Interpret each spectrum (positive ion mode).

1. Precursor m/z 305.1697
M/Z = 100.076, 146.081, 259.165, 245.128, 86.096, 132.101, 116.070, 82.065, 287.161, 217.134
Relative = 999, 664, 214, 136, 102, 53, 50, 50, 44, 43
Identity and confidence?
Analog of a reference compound (CC(NC(C(=O)O)C(C)O)C(=O)O); mass difference +113.0841, +C6H11NO. (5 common, 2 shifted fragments) That gives C13H24N2O6 ([M+H]+). The link is tentative. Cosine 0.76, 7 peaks. RT 58 s.
Peak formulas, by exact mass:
  259.165 C12H23N2O4+ (loss of CH2O2)
  146.081 C6H12NO3+ (loss of C7H13NO3)
  100.076 C5H10NO+
  82.065 C5H8N+

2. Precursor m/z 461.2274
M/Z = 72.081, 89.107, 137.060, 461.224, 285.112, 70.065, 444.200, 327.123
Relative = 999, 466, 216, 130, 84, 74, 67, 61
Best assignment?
Best ion formula, uncertain: C24H33N2O7+. Another ion of the same compound would help confirm this. RT 183 s.
Peak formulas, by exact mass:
  461.224 precursor
  444.200 C24H30NO7+ (loss of NH3)
  327.123 C19H19O5+ (loss of C5H14N2O2)
  285.112 C17H17O4+ (loss of C7H16N2O3)
  137.060 C8H9O2+
  89.107 C4H13N2+
  72.081 C4H10N+
  70.065 C4H8N+

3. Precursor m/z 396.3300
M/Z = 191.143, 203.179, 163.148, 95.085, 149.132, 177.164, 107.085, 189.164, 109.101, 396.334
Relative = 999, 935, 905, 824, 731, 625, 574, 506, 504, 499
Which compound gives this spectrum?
Formula C24H45NOS ([M+H]+), rings plus double bonds: 3. No structure assigned. RT 369 s.
Peak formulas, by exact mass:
  203.179 C15H23+ (loss of C9H23NOS)
  191.143 C13H19O+
  189.164 C14H21+
  177.164 C13H21+
  163.148 C12H19+
  149.132 C11H17+
  109.101 C8H13+
  107.085 C8H11+
  95.085 C7H11+

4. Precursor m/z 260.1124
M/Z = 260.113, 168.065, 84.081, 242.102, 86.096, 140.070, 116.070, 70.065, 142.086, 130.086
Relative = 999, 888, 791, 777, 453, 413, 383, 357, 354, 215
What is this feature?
Ion C11H18NO6+, likely [M+H]+ of C11H17NO6; structure open. Likely class: Carboxylic acids and derivatives. RT 26 s.
Peak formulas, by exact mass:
  260.113 precursor
  242.102 C11H16NO5+ (loss of H2O)
  168.065 C8H10NO3+ (loss of C3H8O3)
  142.086 C7H12NO2+ (loss of C4H6O4)
  140.070 C7H10NO2+ (loss of C4H8O4)
  130.086 C6H12NO2+ (loss of C5H6O4)
  116.070 C5H10NO2+ (loss of C6H8O4)
  86.096 C5H12N+ (loss of C6H6O6)
  84.081 C5H10N+ (loss of C6H8O6)
  70.065 C4H8N+ (loss of C7H10O6)

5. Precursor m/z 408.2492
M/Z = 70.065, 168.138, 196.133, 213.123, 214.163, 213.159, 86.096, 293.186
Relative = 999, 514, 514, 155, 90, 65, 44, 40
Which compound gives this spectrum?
Ion C21H34N3O5+, likely [M+H]+ of C21H33N3O5; structure open. RT 211 s.
Peak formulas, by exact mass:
  293.186 C16H25N2O3+ (loss of C5H9NO2)
  213.159 C11H21N2O2+ (loss of C10H13NO3)
  213.123 C10H17N2O3+ (loss of C11H17NO2)
  196.133 C11H18NO2+
  168.138 C10H18NO+
  86.096 C5H12N+
  70.065 C4H8N+
Candidates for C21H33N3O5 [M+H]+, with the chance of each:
  CC(C)CCC(=O)N1CCCC1C(=O)N1CCCC1C(=O)N1CCCC1C(=O)O (in silico) (0.20)
  something else (0.80)

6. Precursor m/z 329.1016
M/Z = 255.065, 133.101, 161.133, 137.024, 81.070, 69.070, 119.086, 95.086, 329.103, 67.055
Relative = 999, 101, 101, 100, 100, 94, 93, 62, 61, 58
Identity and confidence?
Ion C18H17O6+, likely [M+H]+ of C18H16O6; structure open. RT 214 s.
Peak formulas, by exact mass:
  329.103 precursor
  255.065 C15H11O4+ (loss of C3H6O2)
  137.024 C7H5O3+ (loss of C11H12O3)
  133.101 C10H13+ (loss of C8H4O6)
  119.086 C9H11+
  95.086 C7H11+
  81.070 C6H9+
  69.070 C5H9+
  67.055 C5H7+
Candidates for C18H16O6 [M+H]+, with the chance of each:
  7-(2,3-dihydroxypropoxy)-3-(4-hydroxyphenyl)chromen-4-one, O=c1c(-c2ccc(O)cc2)coc2cc(OCC(O)CO)ccc12 (0.14)
  something else (0.86)

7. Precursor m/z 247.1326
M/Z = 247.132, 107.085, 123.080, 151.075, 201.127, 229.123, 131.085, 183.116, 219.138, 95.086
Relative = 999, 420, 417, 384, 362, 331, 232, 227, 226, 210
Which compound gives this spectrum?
Level 3: related to the [M+H-H2O]+ ion of 9a-hydroxy-3,4a,5-trimethyl-5,6,7,8,8a,9-hexahydro-4H-benzo[f][1]benzofuran-2-one, CC1=C2CC3(C)C(C)CCCC3CC2(O)OC1=O, with +O -H2 (+13.9793 Da). (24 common, 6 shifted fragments) Ion formula C15H19O3+. The link is tentative. RT 204 s.
Peak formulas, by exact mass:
  247.132 precursor
  219.138 C14H19O2+ (loss of CO)
  201.127 C14H17O+ (loss of CH2O2)
  151.075 C9H11O2+ (loss of C6H8O)
  131.085 C10H11+ (loss of C5H8O3)
  123.080 C8H11O+ (loss of C7H8O2)
  107.085 C8H11+ (loss of C7H8O3)
  95.086 C7H11+ (loss of C8H8O3)

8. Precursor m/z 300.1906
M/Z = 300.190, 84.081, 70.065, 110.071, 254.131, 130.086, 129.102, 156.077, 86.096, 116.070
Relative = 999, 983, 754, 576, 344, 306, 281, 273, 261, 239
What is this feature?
Best ion formula, uncertain: C14H26N3O4+. RT 30 s.
Peak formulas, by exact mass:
  300.190 precursor
  156.077 C6H10N3O2+ (loss of C8H16O2)
  130.086 C6H12NO2+ (loss of C8H14N2O2)
  129.102 C6H13N2O+ (loss of C8H13NO3)
  116.070 C5H10NO2+ (loss of C9H16N2O2)
  110.071 C5H8N3+ (loss of C9H18O4)
  86.096 C5H12N+
  84.081 C5H10N+
  70.065 C4H8N+

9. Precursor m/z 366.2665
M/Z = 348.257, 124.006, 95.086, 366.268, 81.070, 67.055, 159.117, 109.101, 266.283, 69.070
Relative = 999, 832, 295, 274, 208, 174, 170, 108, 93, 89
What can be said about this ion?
Ion C18H40NO4S+, likely [M+H]+ of C18H39NO4S; structure open. Likely class: Organic sulfonic acids and derivatives. RT 367 s.
Peak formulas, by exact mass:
  366.268 precursor
  348.257 C18H38NO3S+ (loss of H2O)
  266.283 C18H36N+ (loss of H4O4S)
  159.117 C12H15+
  124.006 C2H6NO3S+
  109.101 C8H13+
  95.086 C7H11+
  81.070 C6H9+
  69.070 C5H9+
  67.055 C5H7+
Candidates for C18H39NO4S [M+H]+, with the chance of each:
  2-amino-3-hydroxy-octadecane-1-sulfonate, CCCCCCCCCCCCCCCC(O)C(N)CS(=O)(=O)O (0.49)
  something else (0.51)

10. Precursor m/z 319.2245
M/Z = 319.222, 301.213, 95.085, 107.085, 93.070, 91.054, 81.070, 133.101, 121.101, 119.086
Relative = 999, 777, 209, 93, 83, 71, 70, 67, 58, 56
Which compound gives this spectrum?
Ion C18H32NaO3+, likely [M+Na]+ of C18H32O3; structure open. Likely class: Fatty Acyls. RT 285 s.
Peak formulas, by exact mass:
  319.222 precursor
  301.213 C18H30NaO2+ (loss of H2O)
  133.101 C10H13+ (loss of C8H19NaO3)
  121.101 C9H13+ (loss of C9H19NaO3)
  119.086 C9H11+
  107.085 C8H11+
  95.085 C7H11+
  93.070 C7H9+
  91.054 C7H7+
  81.070 C6H9+

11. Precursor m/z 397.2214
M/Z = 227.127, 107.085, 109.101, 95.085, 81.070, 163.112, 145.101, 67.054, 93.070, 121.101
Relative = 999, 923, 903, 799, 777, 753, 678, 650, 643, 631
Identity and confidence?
Level 4: C21H33O7+. RT 254 s.
Peak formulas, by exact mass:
  227.127 C12H19O4+ (loss of C9H14O3)
  163.112 C11H15O+
  145.101 C11H13+
  121.101 C9H13+
  109.101 C8H13+
  107.085 C8H11+
  95.085 C7H11+
  93.070 C7H9+
  81.070 C6H9+
  67.054 C5H7+

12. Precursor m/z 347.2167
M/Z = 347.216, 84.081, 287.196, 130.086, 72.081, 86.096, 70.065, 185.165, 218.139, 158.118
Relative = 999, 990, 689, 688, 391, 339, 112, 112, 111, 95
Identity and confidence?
Ion C16H31N2O6+, likely [M+H]+ of C16H30N2O6; structure open. Likely class: Carboxylic acids and derivatives. RT 37 s.
Peak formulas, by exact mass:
  347.216 precursor
  287.196 C14H27N2O4+ (loss of C2H4O2)
  218.139 C10H20NO4+ (loss of C6H11NO2)
  185.165 C10H21N2O+ (loss of C6H10O5)
  158.118 C8H16NO2+ (loss of C8H15NO4)
  130.086 C6H12NO2+
  86.096 C5H12N+
  84.081 C5H10N+
  72.081 C4H10N+
  70.065 C4H8N+

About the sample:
Species: Mus musculus
Mass spectrometer: Q Exactive
Sleep: ad libitum
Extract: methanol-water (1:1)
Treatment: BBS (control)
Time: post stress
Strain: C57BL/6N
Method: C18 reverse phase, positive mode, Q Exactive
Latitude and longitude as deposited: 42.06 N, 87.67 W
Material: stool
Data set: ONR Primary - Stool
Accession: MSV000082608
